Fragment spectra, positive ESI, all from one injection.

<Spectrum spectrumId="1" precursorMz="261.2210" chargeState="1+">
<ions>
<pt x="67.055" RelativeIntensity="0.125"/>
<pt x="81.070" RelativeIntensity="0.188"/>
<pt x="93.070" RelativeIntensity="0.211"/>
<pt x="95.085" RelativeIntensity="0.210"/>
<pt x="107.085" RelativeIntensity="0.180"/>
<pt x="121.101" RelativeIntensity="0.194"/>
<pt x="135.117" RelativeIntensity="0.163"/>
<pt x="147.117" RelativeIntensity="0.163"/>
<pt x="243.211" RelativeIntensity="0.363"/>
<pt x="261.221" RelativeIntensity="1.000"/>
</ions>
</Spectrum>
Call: The ion is C18H29O+. Class: Fatty Acyls. Confidence 1.00. tR 335 s.
Assigned peaks: 261.221 precursor; 243.211 C18H27+ (loss of H2O); 147.117 C11H15+; 135.117 C10H15+; 121.101 C9H13+; 107.085 C8H11+; 95.085 C7H11+; 93.070 C7H9+; 81.070 C6H9+; 67.055 C5H7+

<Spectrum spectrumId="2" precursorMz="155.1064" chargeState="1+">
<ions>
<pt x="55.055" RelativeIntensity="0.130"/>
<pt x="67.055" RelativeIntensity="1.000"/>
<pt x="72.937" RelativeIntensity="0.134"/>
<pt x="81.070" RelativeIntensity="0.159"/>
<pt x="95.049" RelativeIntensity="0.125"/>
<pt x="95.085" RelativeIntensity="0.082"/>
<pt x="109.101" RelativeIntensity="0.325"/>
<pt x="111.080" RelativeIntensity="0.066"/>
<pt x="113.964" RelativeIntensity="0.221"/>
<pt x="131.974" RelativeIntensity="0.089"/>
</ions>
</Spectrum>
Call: C9H15O2+; most likely C9H14O2 as [M+H]+. No structure assigned. Confidence 0.92. tR 338 s.
Assigned peaks: 111.080 C7H11O+ (loss of C2H4O); 109.101 C8H13+ (loss of CH2O2); 95.085 C7H11+ (loss of C2H4O2); 95.049 C6H7O+ (loss of C3H8O); 81.070 C6H9+ (loss of C3H6O2); 67.055 C5H7+ (loss of C4H8O2); 55.055 C4H7+

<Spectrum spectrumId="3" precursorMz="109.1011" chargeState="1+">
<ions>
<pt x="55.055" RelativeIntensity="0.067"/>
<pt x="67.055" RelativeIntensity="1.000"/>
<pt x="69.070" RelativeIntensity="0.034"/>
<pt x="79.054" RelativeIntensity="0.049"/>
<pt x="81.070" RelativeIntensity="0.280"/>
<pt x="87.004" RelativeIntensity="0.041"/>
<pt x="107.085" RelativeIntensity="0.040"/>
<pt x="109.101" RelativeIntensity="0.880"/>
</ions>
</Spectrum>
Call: The ion is C8H13+. Confidence 1.00. tR 339 s.
Assigned peaks: 109.101 precursor; 81.070 C6H9+ (loss of C2H4); 79.054 C6H7+ (loss of C2H6); 67.055 C5H7+ (loss of C3H6); 55.055 C4H7+ (loss of C4H6)

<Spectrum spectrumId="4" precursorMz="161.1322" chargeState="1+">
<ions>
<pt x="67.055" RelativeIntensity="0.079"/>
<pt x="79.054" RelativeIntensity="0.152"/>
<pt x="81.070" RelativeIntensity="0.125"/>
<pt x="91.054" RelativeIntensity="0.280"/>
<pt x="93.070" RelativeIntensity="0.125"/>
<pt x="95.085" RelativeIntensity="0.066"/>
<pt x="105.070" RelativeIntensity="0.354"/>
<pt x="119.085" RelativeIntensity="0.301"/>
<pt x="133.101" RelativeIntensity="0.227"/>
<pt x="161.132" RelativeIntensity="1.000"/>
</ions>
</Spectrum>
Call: The ion is C12H17+. Confidence 0.99. tR 343 s.
Assigned peaks: 161.132 precursor; 133.101 C10H13+ (loss of C2H4); 119.085 C9H11+ (loss of C3H6); 105.070 C8H9+ (loss of C4H8); 95.085 C7H11+ (loss of C5H6); 93.070 C7H9+ (loss of C5H8); 91.054 C7H7+ (loss of C5H10); 81.070 C6H9+ (loss of C6H8); 79.054 C6H7+ (loss of C6H10); 67.055 C5H7+ (loss of C7H10)

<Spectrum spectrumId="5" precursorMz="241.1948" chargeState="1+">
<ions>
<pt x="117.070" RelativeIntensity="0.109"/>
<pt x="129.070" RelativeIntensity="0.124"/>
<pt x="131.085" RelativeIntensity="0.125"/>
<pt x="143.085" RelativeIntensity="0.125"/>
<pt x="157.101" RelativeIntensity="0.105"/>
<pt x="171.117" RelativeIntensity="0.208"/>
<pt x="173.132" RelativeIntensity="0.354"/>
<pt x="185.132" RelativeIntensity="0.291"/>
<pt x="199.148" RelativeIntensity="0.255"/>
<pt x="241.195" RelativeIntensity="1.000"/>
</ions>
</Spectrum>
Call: The ion is C18H25+. Confidence 0.99. tR 343 s.
Assigned peaks: 241.195 precursor; 199.148 C15H19+ (loss of C3H6); 185.132 C14H17+ (loss of C4H8); 173.132 C13H17+ (loss of C5H8); 171.117 C13H15+ (loss of C5H10); 157.101 C12H13+ (loss of C6H12); 143.085 C11H11+ (loss of C7H14); 131.085 C10H11+; 129.070 C10H9+; 117.070 C9H9+

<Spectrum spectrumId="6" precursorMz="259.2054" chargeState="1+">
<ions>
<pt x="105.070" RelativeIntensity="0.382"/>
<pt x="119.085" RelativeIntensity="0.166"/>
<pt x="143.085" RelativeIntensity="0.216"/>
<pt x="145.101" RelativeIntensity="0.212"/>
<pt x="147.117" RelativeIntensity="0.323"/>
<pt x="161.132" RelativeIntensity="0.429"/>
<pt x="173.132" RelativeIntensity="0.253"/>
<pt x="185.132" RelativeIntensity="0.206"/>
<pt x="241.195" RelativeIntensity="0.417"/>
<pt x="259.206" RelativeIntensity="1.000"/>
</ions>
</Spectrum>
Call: The ion is C18H27O+. Class: Fatty Acyls. Confidence 1.00. tR 344 s.
Assigned peaks: 259.206 precursor; 241.195 C18H25+ (loss of H2O); 185.132 C14H17+ (loss of C4H10O); 173.132 C13H17+ (loss of C5H10O); 161.132 C12H17+ (loss of C6H10O); 147.117 C11H15+; 145.101 C11H13+; 143.085 C11H11+; 119.085 C9H11+; 105.070 C8H9+

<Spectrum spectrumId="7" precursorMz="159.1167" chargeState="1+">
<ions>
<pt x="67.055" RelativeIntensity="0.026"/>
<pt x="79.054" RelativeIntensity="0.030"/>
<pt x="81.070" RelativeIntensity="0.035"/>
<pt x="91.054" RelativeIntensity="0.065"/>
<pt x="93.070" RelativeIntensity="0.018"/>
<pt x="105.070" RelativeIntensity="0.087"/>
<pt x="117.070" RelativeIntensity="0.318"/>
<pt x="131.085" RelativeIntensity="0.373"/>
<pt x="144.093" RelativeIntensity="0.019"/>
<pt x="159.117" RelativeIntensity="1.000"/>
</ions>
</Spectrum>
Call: The ion is C12H15+. Confidence 1.00. tR 345 s.
Assigned peaks: 159.117 precursor; 131.085 C10H11+ (loss of C2H4); 117.070 C9H9+ (loss of C3H6); 105.070 C8H9+ (loss of C4H6); 93.070 C7H9+ (loss of C5H6); 91.054 C7H7+ (loss of C5H8); 81.070 C6H9+ (loss of C6H6); 79.054 C6H7+ (loss of C6H8); 67.055 C5H7+ (loss of C7H8)

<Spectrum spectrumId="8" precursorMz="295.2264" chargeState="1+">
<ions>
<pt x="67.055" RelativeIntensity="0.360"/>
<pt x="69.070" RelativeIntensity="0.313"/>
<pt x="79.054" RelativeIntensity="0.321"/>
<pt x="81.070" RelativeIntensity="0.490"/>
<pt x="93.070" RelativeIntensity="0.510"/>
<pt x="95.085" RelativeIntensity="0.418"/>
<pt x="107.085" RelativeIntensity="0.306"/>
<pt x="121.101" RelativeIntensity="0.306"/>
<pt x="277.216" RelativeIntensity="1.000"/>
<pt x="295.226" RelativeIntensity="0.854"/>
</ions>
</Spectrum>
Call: The ion is C18H31O3+. Confidence 1.00. tR 346 s.
Assigned peaks: 295.226 precursor; 277.216 C18H29O2+ (loss of H2O); 121.101 C9H13+; 107.085 C8H11+; 95.085 C7H11+; 93.070 C7H9+; 81.070 C6H9+; 79.054 C6H7+; 69.070 C5H9+; 67.055 C5H7+

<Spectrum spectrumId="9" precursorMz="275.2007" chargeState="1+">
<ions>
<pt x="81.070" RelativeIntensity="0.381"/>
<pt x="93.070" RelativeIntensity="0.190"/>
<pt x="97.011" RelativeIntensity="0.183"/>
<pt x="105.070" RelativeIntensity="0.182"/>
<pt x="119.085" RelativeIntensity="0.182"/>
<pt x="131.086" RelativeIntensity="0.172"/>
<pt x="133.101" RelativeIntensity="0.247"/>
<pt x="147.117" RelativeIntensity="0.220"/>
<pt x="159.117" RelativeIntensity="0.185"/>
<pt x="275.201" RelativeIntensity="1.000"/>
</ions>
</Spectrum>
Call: Level 4: C18H27O2+. tR 348 s.
Assigned peaks: 275.201 precursor; 159.117 C12H15+; 147.117 C11H15+; 133.101 C10H13+; 131.086 C10H11+; 119.085 C9H11+; 105.070 C8H9+; 93.070 C7H9+; 81.070 C6H9+

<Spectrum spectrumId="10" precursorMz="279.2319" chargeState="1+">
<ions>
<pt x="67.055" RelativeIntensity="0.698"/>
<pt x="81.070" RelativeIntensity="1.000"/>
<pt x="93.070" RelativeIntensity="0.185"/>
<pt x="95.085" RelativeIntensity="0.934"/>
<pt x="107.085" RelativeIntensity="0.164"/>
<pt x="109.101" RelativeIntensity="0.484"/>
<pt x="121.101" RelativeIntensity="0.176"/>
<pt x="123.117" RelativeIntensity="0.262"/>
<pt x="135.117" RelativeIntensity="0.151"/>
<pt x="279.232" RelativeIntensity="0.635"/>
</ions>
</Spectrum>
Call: The ion is C18H31O2+. Class: Fatty Acyls. Confidence 1.00. tR 352 s.
Assigned peaks: 279.232 precursor; 135.117 C10H15+; 123.117 C9H15+; 121.101 C9H13+; 109.101 C8H13+; 107.085 C8H11+; 95.085 C7H11+; 93.070 C7H9+; 81.070 C6H9+; 67.055 C5H7+

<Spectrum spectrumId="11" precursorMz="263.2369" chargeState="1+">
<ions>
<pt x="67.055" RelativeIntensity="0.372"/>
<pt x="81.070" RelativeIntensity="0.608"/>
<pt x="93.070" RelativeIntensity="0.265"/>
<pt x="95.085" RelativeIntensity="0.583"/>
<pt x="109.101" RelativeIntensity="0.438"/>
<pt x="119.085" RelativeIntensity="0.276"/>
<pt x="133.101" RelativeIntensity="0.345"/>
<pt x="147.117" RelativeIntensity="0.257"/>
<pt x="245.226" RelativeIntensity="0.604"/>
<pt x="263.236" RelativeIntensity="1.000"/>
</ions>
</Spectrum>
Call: The ion is C18H31O+. Class: Fatty Acyls. Confidence 1.00. tR 353 s.
Assigned peaks: 263.236 precursor; 245.226 C18H29+ (loss of H2O); 147.117 C11H15+; 133.101 C10H13+; 119.085 C9H11+; 109.101 C8H13+; 95.085 C7H11+; 93.070 C7H9+; 81.070 C6H9+; 67.055 C5H7+

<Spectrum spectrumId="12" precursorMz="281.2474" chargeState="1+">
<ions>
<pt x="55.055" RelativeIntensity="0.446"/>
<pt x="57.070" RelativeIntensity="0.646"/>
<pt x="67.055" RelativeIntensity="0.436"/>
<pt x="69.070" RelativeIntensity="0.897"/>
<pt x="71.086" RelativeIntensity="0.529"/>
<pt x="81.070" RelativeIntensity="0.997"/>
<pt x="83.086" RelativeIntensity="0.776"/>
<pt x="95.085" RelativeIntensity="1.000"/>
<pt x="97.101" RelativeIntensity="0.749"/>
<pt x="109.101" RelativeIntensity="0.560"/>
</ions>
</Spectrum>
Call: The ion is C18H33O2+. Class: Fatty Acyls. Confidence 1.00. tR 353 s.
Assigned peaks: 109.101 C8H13+; 97.101 C7H13+; 95.085 C7H11+; 83.086 C6H11+; 81.070 C6H9+; 71.086 C5H11+; 69.070 C5H9+; 67.055 C5H7+; 57.070 C4H9+; 55.055 C4H7+

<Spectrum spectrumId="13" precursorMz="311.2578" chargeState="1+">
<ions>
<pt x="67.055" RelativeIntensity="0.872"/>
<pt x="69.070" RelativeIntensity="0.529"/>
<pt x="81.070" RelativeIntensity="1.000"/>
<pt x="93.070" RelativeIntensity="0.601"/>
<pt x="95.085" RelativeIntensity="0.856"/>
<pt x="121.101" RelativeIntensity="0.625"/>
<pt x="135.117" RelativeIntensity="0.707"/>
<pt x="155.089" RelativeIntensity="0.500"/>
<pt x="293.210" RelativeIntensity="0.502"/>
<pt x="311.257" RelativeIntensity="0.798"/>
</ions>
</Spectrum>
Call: The ion is C19H35O3+. Confidence 1.00. tR 358 s.
Assigned peaks: 311.257 precursor; 135.117 C10H15+; 121.101 C9H13+; 95.085 C7H11+; 93.070 C7H9+; 81.070 C6H9+; 69.070 C5H9+; 67.055 C5H7+

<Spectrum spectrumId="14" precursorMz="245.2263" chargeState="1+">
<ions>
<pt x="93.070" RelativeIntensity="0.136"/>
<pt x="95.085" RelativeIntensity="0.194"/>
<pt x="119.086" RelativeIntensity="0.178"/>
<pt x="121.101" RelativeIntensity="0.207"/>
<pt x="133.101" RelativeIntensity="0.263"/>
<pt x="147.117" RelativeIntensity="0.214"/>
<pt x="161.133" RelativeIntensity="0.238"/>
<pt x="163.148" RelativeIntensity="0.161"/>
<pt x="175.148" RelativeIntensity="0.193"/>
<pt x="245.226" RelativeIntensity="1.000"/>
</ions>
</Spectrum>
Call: The ion is C18H29+. Confidence 1.00. tR 362 s.
Assigned peaks: 245.226 precursor; 175.148 C13H19+ (loss of C5H10); 163.148 C12H19+ (loss of C6H10); 161.133 C12H17+ (loss of C6H12); 147.117 C11H15+ (loss of C7H14); 133.101 C10H13+; 121.101 C9H13+; 119.086 C9H11+; 95.085 C7H11+; 93.070 C7H9+

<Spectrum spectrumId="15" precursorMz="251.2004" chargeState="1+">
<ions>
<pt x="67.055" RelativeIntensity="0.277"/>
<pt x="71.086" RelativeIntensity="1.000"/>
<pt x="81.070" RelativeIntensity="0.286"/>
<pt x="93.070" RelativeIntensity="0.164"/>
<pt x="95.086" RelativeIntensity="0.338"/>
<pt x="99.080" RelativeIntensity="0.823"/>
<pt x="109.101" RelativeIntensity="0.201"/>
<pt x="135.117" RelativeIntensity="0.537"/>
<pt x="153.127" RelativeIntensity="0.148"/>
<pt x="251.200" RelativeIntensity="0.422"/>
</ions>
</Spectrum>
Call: The ion is C16H27O2+. Confidence 1.00. tR 368 s.
Assigned peaks: 251.200 precursor; 153.127 C10H17O+ (loss of C6H10O); 135.117 C10H15+; 109.101 C8H13+; 99.080 C6H11O+; 95.086 C7H11+; 93.070 C7H9+; 81.070 C6H9+; 71.086 C5H11+; 67.055 C5H7+

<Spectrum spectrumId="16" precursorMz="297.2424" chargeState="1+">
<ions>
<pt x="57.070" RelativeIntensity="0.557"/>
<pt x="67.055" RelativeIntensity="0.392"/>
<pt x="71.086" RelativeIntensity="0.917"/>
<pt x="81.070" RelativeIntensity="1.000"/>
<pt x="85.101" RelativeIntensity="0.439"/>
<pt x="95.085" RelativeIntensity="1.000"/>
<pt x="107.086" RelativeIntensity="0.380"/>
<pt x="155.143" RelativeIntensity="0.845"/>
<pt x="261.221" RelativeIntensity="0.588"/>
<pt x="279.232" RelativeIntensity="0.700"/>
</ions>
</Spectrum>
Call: The ion is C18H33O3+. Confidence 1.00. tR 369 s.
Assigned peaks: 279.232 C18H31O2+ (loss of H2O); 261.221 C18H29O+ (loss of 2 H2O); 155.143 C10H19O+; 107.086 C8H11+; 95.085 C7H11+; 85.101 C6H13+; 81.070 C6H9+; 71.086 C5H11+; 67.055 C5H7+; 57.070 C4H9+

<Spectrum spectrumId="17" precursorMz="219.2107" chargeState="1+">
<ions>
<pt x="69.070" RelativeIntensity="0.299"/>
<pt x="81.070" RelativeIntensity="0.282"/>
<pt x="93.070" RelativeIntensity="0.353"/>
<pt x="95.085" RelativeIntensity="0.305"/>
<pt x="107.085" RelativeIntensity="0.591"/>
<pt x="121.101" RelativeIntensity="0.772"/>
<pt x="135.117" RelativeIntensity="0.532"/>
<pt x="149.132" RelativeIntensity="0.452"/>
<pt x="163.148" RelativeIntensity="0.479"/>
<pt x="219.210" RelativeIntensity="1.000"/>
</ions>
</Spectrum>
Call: The ion is C16H27+. Confidence 1.00. tR 371 s.
Assigned peaks: 219.210 precursor; 163.148 C12H19+ (loss of C4H8); 149.132 C11H17+ (loss of C5H10); 135.117 C10H15+ (loss of C6H12); 121.101 C9H13+ (loss of C7H14); 107.085 C8H11+; 95.085 C7H11+; 93.070 C7H9+; 81.070 C6H9+; 69.070 C5H9+

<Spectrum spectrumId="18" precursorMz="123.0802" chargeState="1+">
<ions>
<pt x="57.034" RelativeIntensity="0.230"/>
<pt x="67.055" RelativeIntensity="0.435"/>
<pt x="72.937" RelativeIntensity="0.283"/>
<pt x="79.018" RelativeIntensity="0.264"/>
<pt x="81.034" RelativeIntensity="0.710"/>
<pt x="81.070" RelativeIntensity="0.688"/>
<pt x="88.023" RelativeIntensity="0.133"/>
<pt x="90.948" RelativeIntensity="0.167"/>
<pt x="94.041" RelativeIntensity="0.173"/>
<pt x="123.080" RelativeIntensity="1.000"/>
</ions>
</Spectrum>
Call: The ion is C8H11O+. Confidence 1.00. tR 378 s.
Assigned peaks: 123.080 precursor; 94.041 C6H6O+•; 81.070 C6H9+ (loss of C2H2O); 81.034 C5H5O+ (loss of C3H6); 79.018 C5H3O+ (loss of C3H8); 67.055 C5H7+ (loss of C3H4O); 57.034 C3H5O+ (loss of C5H6)

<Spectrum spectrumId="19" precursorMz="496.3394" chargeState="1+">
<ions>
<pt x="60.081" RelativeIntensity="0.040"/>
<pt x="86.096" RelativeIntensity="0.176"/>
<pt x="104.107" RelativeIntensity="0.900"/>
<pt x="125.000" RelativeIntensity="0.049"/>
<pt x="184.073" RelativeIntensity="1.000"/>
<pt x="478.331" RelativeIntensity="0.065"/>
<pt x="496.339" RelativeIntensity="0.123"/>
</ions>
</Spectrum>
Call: Level 3: LPC 16:0 | C24H50NO7P | [M+H]+. The spectrum gives chain length, not branching or attachment site. tR 378 s.
Assigned peaks: 496.339 precursor; 478.331 C24H49NO6P+ (loss of H2O); 184.073 C5H15NO4P+; 125.000 C2H6O4P+; 104.107 C5H14NO+; 86.096 C5H12N+; 60.081 C3H10N+

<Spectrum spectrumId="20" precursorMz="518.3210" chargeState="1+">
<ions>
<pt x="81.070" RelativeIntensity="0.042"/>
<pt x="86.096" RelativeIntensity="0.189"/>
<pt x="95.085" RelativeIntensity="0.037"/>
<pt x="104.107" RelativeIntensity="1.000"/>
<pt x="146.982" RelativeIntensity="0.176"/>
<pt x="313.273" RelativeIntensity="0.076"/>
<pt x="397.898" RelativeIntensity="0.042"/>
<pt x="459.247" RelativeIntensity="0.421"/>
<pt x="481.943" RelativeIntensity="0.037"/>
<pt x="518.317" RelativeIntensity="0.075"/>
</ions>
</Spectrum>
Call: C24H50NO7P, seen as [M+Na]+: LPC 16:0. Compound class: lysophosphatidylcholine. tR 379 s.
Assigned peaks: 518.317 precursor; 459.247 C21H41NaO7P+ (loss of C3H9N); 313.273 C19H37O3+; 146.982 C2H5NaO4P+; 104.107 C5H14NO+; 95.085 C7H11+; 86.096 C5H12N+; 81.070 C6H9+

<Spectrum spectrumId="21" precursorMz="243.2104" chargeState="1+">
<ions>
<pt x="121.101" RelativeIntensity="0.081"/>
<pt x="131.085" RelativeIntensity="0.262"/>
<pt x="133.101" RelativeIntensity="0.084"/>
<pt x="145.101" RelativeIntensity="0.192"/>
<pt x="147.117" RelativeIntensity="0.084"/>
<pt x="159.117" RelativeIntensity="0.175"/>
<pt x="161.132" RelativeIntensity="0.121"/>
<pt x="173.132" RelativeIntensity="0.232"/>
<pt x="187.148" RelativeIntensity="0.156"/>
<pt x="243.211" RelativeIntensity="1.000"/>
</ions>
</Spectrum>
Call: The ion is C18H27+. Confidence 1.00. tR 382 s.
Assigned peaks: 243.211 precursor; 187.148 C14H19+ (loss of C4H8); 173.132 C13H17+ (loss of C5H10); 161.132 C12H17+ (loss of C6H10); 159.117 C12H15+ (loss of C6H12); 147.117 C11H15+ (loss of C7H12); 145.101 C11H13+ (loss of C7H14); 133.101 C10H13+; 131.085 C10H11+; 121.101 C9H13+
Candidates for C18H28O [M+H-H2O]+, with the chance of each: CCC=CCC=CCC=CC=CC(O)CC=CCC (in silico), p=4%; CCC=CCC=CC=CC(O)CC=CCC=CCC (in silico), p=3%; CCC=CCC=CCC=CCC=CC=CC(O)CC (in silico), p=3%; something else, p=90%

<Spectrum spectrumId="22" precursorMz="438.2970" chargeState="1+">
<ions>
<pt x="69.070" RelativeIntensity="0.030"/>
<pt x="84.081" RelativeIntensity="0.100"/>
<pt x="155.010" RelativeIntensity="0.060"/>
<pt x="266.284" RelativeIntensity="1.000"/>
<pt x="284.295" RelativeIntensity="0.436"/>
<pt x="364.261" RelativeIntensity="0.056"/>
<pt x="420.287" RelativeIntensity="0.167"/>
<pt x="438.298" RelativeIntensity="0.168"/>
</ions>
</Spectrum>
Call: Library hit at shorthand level: LPE O-16:1 | C21H44NO6P | [M+H]+. The chain is known only by its carbons and double bonds. Compound class: ether lysophosphatidylethanolamine. tR 383 s.
Assigned peaks: 438.298 precursor; 420.287 C21H43NO5P+ (loss of H2O); 364.261 C18H39NO4P+ (loss of C3H6O2); 284.295 C18H38NO+; 266.284 C18H36N+; 155.010 C3H8O5P+; 84.081 C5H10N+

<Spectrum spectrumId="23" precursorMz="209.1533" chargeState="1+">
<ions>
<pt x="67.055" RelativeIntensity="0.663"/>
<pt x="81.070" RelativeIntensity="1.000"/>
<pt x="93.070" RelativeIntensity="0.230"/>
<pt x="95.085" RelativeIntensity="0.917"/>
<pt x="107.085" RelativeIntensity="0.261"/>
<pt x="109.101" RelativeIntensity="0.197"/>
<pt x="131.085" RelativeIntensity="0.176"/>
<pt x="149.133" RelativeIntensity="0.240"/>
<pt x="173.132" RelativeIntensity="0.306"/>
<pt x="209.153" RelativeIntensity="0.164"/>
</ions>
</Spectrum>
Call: The ion is C13H21O2+. Confidence 1.00. tR 385 s.
Assigned peaks: 209.153 precursor; 173.132 C13H17+ (loss of 2 H2O); 149.133 C11H17+ (loss of C2H4O2); 131.085 C10H11+ (loss of C3H10O2); 109.101 C8H13+; 107.085 C8H11+; 95.085 C7H11+; 93.070 C7H9+; 81.070 C6H9+; 67.055 C5H7+

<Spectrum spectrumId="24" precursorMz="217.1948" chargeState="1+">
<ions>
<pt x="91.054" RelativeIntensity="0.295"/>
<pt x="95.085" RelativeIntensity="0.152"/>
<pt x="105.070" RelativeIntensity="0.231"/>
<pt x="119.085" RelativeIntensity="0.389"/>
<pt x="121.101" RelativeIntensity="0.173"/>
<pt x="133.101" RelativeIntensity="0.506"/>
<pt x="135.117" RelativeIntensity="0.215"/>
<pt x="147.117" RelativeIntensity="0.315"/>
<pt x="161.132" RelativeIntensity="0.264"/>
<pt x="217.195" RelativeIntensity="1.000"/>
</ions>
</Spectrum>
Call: The ion is C16H25+. Confidence 0.99. tR 388 s.
Assigned peaks: 217.195 precursor; 161.132 C12H17+ (loss of C4H8); 147.117 C11H15+ (loss of C5H10); 135.117 C10H15+ (loss of C6H10); 133.101 C10H13+ (loss of C6H12); 121.101 C9H13+ (loss of C7H12); 119.085 C9H11+ (loss of C7H14); 105.070 C8H9+; 95.085 C7H11+; 91.054 C7H7+

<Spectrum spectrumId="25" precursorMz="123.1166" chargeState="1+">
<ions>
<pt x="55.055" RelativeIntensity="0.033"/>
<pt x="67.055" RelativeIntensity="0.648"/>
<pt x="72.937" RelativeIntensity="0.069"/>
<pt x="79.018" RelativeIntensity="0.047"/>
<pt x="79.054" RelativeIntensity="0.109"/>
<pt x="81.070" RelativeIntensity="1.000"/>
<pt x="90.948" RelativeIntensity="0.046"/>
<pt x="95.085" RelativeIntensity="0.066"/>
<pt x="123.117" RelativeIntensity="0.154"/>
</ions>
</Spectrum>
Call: The ion is C9H15+. Possibly formed in the source. Confidence 1.00. tR 389 s.
Assigned peaks: 123.117 precursor; 95.085 C7H11+ (loss of C2H4); 81.070 C6H9+ (loss of C3H6); 79.054 C6H7+ (loss of C3H8); 67.055 C5H7+ (loss of C4H8)

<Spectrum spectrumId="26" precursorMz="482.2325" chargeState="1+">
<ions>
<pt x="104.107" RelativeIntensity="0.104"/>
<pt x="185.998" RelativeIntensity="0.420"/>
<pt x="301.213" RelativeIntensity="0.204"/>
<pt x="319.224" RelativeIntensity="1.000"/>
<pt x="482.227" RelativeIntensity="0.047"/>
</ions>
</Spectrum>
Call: No confident match or formula. tR 390 s.

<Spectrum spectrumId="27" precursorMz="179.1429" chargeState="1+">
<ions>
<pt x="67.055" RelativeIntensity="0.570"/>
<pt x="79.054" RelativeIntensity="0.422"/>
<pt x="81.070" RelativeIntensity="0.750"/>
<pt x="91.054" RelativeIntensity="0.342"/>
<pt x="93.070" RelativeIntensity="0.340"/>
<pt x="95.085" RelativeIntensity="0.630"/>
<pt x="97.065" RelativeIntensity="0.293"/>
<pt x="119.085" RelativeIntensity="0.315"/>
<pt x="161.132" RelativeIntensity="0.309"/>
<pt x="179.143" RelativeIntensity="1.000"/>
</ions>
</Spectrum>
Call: The ion is C12H19O+. Confidence 1.00. tR 391 s.
Assigned peaks: 179.143 precursor; 161.132 C12H17+ (loss of H2O); 119.085 C9H11+ (loss of C3H8O); 97.065 C6H9O+ (loss of C6H10); 95.085 C7H11+ (loss of C5H8O); 93.070 C7H9+ (loss of C5H10O); 91.054 C7H7+ (loss of C5H12O); 81.070 C6H9+ (loss of C6H10O); 79.054 C6H7+; 67.055 C5H7+

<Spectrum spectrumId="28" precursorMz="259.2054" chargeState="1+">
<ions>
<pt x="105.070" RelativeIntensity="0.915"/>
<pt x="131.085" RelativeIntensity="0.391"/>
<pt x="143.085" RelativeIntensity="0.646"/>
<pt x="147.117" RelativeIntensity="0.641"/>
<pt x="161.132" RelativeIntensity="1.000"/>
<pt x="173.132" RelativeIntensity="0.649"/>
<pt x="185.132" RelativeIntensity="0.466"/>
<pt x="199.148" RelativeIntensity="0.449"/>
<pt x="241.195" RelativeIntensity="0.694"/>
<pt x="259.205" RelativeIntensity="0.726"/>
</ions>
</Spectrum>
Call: The ion is C18H27O+. Class: Fatty Acyls. Confidence 1.00. tR 393 s.
Assigned peaks: 259.205 precursor; 241.195 C18H25+ (loss of H2O); 199.148 C15H19+ (loss of C3H8O); 185.132 C14H17+ (loss of C4H10O); 173.132 C13H17+ (loss of C5H10O); 161.132 C12H17+ (loss of C6H10O); 147.117 C11H15+; 143.085 C11H11+; 131.085 C10H11+; 105.070 C8H9+

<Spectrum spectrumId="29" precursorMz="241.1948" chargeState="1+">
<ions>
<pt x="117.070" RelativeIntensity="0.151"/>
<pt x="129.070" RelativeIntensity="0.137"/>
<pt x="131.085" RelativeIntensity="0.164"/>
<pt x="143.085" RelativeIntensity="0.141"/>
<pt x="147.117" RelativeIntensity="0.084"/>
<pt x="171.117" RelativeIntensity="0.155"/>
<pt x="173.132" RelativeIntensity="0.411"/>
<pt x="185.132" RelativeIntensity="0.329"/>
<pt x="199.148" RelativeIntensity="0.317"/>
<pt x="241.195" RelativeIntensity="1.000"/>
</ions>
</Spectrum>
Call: The ion is C18H25+. Confidence 0.99. tR 394 s.
Assigned peaks: 241.195 precursor; 199.148 C15H19+ (loss of C3H6); 185.132 C14H17+ (loss of C4H8); 173.132 C13H17+ (loss of C5H8); 171.117 C13H15+ (loss of C5H10); 147.117 C11H15+ (loss of C7H10); 143.085 C11H11+ (loss of C7H14); 131.085 C10H11+; 129.070 C10H9+; 117.070 C9H9+

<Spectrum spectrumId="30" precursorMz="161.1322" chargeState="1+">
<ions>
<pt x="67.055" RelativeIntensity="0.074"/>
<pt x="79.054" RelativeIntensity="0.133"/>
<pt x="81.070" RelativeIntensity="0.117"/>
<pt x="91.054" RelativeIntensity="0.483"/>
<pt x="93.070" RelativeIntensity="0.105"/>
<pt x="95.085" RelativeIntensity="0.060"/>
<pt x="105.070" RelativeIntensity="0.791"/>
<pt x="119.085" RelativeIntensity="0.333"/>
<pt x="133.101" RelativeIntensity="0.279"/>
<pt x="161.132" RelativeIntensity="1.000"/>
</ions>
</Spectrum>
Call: The ion is C12H17+. Confidence 0.99. tR 395 s.
Assigned peaks: 161.132 precursor; 133.101 C10H13+ (loss of C2H4); 119.085 C9H11+ (loss of C3H6); 105.070 C8H9+ (loss of C4H8); 95.085 C7H11+ (loss of C5H6); 93.070 C7H9+ (loss of C5H8); 91.054 C7H7+ (loss of C5H10); 81.070 C6H9+ (loss of C6H8); 79.054 C6H7+ (loss of C6H10); 67.055 C5H7+ (loss of C7H10)

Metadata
Source given for the study: environmental samples
Acquired on: Q Exactive
Method: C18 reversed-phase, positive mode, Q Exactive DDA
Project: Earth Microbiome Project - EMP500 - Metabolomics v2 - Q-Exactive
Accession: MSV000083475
